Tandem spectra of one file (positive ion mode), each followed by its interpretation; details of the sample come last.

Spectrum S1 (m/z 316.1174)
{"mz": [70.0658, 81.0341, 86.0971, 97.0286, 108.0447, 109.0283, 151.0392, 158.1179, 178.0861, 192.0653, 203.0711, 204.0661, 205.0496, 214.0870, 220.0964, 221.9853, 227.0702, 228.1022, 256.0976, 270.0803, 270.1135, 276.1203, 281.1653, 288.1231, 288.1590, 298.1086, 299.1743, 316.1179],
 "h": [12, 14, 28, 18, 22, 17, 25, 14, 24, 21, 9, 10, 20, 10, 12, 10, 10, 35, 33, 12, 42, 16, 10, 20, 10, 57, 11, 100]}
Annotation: Ion formula C17H18NO5+; adduct and structure open. It comes off at 10.0 min.
Peak formulas, by exact mass: 70.0658: C4H8N+ | 81.0341: C5H5O+ | 86.0971: C5H12N+ | 97.0286: C5H5O2+ | 108.0447: C6H6NO+ | 109.0283: C6H5O2+ | 151.0392: C8H7O3+ | 178.0861: C10H12NO2+ | 203.0711: C12H11O3+ | 204.0661: C11H10NO3+ | 205.0496: C11H9O4+ | 214.0870: C13H12NO2+ | 228.1022: C14H14NO2+ loss of C3H4O3 | 256.0976: C15H14NO3+ loss of C2H4O2 | 270.1135: C16H16NO3+ loss of CH2O2 | 298.1086: C17H16NO4+ loss of H2O | 316.1179: C17H18NO5+ (precursor)

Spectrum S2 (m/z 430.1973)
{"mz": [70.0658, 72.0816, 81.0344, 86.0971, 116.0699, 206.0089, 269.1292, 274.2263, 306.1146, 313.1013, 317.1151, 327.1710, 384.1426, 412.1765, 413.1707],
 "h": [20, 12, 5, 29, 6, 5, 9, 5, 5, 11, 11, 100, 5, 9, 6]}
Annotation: Ion formula probably C22H28N3O6+. It comes off at 10.0 min.
Peak formulas, by exact mass: 70.0658: C4H8N+ | 72.0816: C4H10N+ | 81.0344: C5H5O+ | 86.0971: C5H12N+ | 269.1292: C16H17N2O2+ | 306.1146: C19H16NO3+ | 317.1151: C16H17N2O5+ | 327.1710: C19H23N2O3+

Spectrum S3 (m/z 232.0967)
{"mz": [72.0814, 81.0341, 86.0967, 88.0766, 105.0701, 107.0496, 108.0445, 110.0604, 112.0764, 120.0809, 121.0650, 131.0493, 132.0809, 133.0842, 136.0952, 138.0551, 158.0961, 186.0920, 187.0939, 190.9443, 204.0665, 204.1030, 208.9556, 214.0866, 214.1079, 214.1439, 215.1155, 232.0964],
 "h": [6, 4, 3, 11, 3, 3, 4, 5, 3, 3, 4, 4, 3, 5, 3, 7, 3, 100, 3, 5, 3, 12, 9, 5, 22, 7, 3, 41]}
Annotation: Ion formula C13H14NO3+; adduct and structure open. It comes off at 10.0 min.
Peak formulas, by exact mass: 81.0341: C5H5O+ | 110.0604: C6H8NO+ | 121.0650: C8H9O+ | 131.0493: C9H7O+ | 138.0551: C7H8NO2+ loss of C6H6O | 186.0920: C12H12NO+ loss of CH2O2 | 204.1030: C12H14NO2+ loss of CO | 214.0866: C13H12NO2+ loss of H2O | 232.0964: C13H14NO3+ (precursor)

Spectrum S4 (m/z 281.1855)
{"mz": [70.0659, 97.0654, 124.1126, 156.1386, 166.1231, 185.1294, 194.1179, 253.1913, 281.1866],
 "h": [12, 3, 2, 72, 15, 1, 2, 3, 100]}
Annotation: Likely formula C15H24N2O3 ([M+H]+, ion C15H25N2O3+). It comes off at 10.0 min.
Peak formulas, by exact mass: 70.0659: C4H8N+ | 97.0654: C6H9O+ | 156.1386: C9H18NO+ | 166.1231: C10H16NO+ | 253.1913: C14H25N2O2+ loss of CO | 281.1866: C15H25N2O3+ (precursor)

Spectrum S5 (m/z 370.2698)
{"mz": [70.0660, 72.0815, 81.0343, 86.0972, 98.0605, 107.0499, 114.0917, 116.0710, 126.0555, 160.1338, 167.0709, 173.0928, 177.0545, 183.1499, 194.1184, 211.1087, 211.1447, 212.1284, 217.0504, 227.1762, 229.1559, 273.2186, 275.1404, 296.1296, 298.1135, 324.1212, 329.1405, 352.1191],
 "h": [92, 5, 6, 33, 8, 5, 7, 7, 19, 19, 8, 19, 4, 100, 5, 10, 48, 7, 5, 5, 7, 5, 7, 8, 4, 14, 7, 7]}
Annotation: Likely formula C19H35N3O4 ([M+H]+, ion C19H36N3O4+). It comes off at 9.9 min.
Peak formulas, by exact mass: 70.0660: C4H8N+ | 72.0815: C4H10N+ | 81.0343: C5H5O+ | 86.0972: C5H12N+ | 98.0605: C5H8NO+ | 107.0499: C7H7O+ | 114.0917: C6H12NO+ | 116.0710: C5H10NO2+ | 126.0555: C6H8NO2+ | 160.1338: C8H18NO2+ | 167.0709: C9H11O3+ | 173.0928: C7H13N2O3+ | 177.0545: C10H9O3+ | 183.1499: C10H19N2O+ | 194.1184: C11H16NO2+ | 211.1087: C10H15N2O3+ | 211.1447: C11H19N2O2+ | 212.1284: C11H18NO3+ | 227.1762: C12H23N2O2+ | 229.1559: C11H21N2O3+ | 273.2186: C14H29N2O3+ loss of C5H7NO

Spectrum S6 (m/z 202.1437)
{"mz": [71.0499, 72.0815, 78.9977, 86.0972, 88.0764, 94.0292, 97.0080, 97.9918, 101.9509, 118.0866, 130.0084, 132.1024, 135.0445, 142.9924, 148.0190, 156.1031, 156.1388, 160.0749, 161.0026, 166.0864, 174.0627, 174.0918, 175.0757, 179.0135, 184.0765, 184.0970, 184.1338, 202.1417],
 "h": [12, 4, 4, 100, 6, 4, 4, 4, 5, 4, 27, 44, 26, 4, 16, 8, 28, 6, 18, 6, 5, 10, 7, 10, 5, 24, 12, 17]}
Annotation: Likely formula C10H19NO3 ([M+H]+, ion C10H20NO3+). It comes off at 10.0 min.
Peak formulas, by exact mass: 71.0499: C4H7O+ | 72.0815: C4H10N+ | 86.0972: C5H12N+ | 88.0764: C4H10NO+ | 94.0292: C5H4NO+ | 118.0866: C5H12NO2+ loss of C5H8O | 132.1024: C6H14NO2+ loss of C4H6O | 156.1031: C8H14NO2+ loss of C2H6O | 156.1388: C9H18NO+ loss of CH2O2 | 184.1338: C10H18NO2+ loss of H2O

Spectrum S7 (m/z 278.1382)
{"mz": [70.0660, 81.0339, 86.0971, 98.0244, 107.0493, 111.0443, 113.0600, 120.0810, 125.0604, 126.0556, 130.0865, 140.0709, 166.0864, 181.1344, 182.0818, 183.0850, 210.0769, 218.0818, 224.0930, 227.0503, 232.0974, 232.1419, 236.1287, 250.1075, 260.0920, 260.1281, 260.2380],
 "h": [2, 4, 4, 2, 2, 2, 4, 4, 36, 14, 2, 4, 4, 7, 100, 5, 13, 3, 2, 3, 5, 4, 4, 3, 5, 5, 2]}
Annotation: Likely formula C15H19NO4 ([M+H]+, ion C15H20NO4+). It comes off at 10.0 min.
Peak formulas, by exact mass: 113.0600: C6H9O2+ | 125.0604: C7H9O2+ | 126.0556: C6H8NO2+ | 140.0709: C7H10NO2+ | 166.0864: C9H12NO2+ | 182.0818: C9H12NO3+ loss of C6H8O | 210.0769: C10H12NO4+ loss of C5H8 | 232.0974: C13H14NO3+ loss of C2H6O

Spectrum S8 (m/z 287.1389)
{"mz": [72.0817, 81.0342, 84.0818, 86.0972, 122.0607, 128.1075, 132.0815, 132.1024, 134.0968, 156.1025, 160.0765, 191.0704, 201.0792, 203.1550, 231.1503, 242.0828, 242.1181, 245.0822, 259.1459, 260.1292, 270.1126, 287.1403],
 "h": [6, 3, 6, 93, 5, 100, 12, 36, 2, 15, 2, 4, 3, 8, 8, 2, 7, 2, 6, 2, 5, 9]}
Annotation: Likely formula C16H18N2O3 ([M+H]+, ion C16H19N2O3+). It comes off at 10.0 min.
Peak formulas, by exact mass: 72.0817: C4H10N+ | 84.0818: C5H10N+ | 86.0972: C5H12N+ | 122.0607: C7H8NO+ | 128.1075: C7H14NO+ | 132.0815: C9H10N+ | 132.1024: C6H14NO2+ | 156.1025: C8H14NO2+ | 203.1550: C13H19N2+ loss of C3O3 | 231.1503: C14H19N2O+ loss of C2O2 | 242.1181: C15H16NO2+ loss of CH3NO | 259.1459: C15H19N2O2+ loss of CO | 287.1403: C16H19N2O3+ (precursor)

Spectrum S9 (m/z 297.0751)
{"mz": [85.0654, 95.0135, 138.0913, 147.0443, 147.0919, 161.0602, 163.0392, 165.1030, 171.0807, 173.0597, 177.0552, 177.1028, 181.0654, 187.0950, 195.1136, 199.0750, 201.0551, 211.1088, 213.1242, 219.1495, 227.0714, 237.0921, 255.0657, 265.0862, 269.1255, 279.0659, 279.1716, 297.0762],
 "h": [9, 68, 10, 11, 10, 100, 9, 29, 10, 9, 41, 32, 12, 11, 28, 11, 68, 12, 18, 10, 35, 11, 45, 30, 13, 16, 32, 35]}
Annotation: Ion formula C17H13O5+; adduct and structure open. It comes off at 10.0 min.
Peak formulas, by exact mass: 95.0135: C5H3O2+ | 147.0443: C9H7O2+ | 161.0602: C10H9O2+ | 163.0392: C9H7O3+ | 173.0597: C11H9O2+ | 177.0552: C10H9O3+ | 181.0654: C13H9O+ | 201.0551: C12H9O3+ loss of C5H4O2 | 227.0714: C14H11O3+ loss of C3H2O2 | 255.0657: C15H11O4+ loss of C2H2O | 279.0659: C17H11O4+ loss of H2O | 297.0762: C17H13O5+ (precursor)

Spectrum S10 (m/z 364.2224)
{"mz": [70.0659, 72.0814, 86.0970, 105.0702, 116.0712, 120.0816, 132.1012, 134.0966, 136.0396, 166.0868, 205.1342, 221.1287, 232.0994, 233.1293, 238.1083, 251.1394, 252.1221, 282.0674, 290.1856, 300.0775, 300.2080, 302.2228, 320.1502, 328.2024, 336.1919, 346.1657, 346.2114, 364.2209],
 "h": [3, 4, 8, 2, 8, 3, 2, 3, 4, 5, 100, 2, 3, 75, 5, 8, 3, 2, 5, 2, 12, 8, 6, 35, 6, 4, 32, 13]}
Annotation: Likely formula C19H29N3O4 ([M+H]+, ion C19H30N3O4+). It comes off at 10.0 min.
Peak formulas, by exact mass: 72.0814: C4H10N+ | 86.0970: C5H12N+ | 116.0712: C5H10NO2+ | 166.0868: C9H12NO2+ | 205.1342: C12H17N2O+ | 233.1293: C13H17N2O2+ | 238.1083: C12H16NO4+ | 251.1394: C13H19N2O3+ | 300.2080: C18H26N3O+ loss of CH2O2 + H2O | 328.2024: C19H26N3O2+ loss of 2 H2O | 364.2209: C19H30N3O4+ (precursor)

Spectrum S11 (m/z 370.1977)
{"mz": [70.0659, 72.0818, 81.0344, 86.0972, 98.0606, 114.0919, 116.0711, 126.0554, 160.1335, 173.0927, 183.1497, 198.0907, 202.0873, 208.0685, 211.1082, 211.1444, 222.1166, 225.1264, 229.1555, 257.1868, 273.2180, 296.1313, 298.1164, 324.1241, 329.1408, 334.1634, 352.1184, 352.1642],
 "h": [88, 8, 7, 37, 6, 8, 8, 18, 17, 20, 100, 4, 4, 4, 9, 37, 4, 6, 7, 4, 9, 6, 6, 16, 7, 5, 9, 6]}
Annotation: Likely formula C17H27N3O6 ([M+H]+, ion C17H28N3O6+). It comes off at 9.9 min.
Peak formulas, by exact mass: 70.0659: C4H8N+ | 72.0818: C4H10N+ | 81.0344: C5H5O+ | 86.0972: C5H12N+ | 98.0606: C5H8NO+ | 114.0919: C6H12NO+ | 116.0711: C5H10NO2+ | 126.0554: C6H8NO2+ | 160.1335: C8H18NO2+ | 173.0927: C7H13N2O3+ | 183.1497: C10H19N2O+ | 202.0873: C12H12NO2+ | 211.1082: C10H15N2O3+ | 211.1444: C11H19N2O2+ | 229.1555: C11H21N2O3+

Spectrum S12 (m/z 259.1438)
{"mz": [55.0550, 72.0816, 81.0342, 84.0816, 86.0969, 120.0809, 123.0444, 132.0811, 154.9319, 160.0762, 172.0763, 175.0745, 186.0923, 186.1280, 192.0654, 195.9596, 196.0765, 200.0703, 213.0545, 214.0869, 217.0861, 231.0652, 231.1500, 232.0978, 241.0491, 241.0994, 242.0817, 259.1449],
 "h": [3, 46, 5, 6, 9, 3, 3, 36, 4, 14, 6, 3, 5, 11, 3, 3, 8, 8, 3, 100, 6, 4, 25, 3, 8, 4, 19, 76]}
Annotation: Ion formula probably C15H19N2O2+. It comes off at 9.9 min.
Peak formulas, by exact mass: 72.0816: C4H10N+ | 81.0342: C5H5O+ | 84.0816: C5H10N+ | 86.0969: C5H12N+ | 132.0811: C9H10N+ | 160.0762: C10H10NO+ loss of C5H9NO | 172.0763: C11H10NO+ loss of C4H9NO | 186.0923: C12H12NO+ loss of C3H7NO | 186.1280: C13H16N+ loss of C2H3NO2 | 196.0765: C13H10NO+ loss of C2H9NO | 214.0869: C13H12NO2+ loss of C2H7N | 231.1500: C14H19N2O+ loss of CO | 259.1449: C15H19N2O2+ (precursor)

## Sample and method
Source given for the study: cereal vinegar sediment (food)
Instrument: Q Exactive HF-X
Study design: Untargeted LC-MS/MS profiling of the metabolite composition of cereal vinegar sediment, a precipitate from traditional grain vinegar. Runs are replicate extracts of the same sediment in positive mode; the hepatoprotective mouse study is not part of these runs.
Method: positive mode, HSS T3, Q Exactive HF-X
Extract: 80% methanol
Material: cereal vinegar sediment
Data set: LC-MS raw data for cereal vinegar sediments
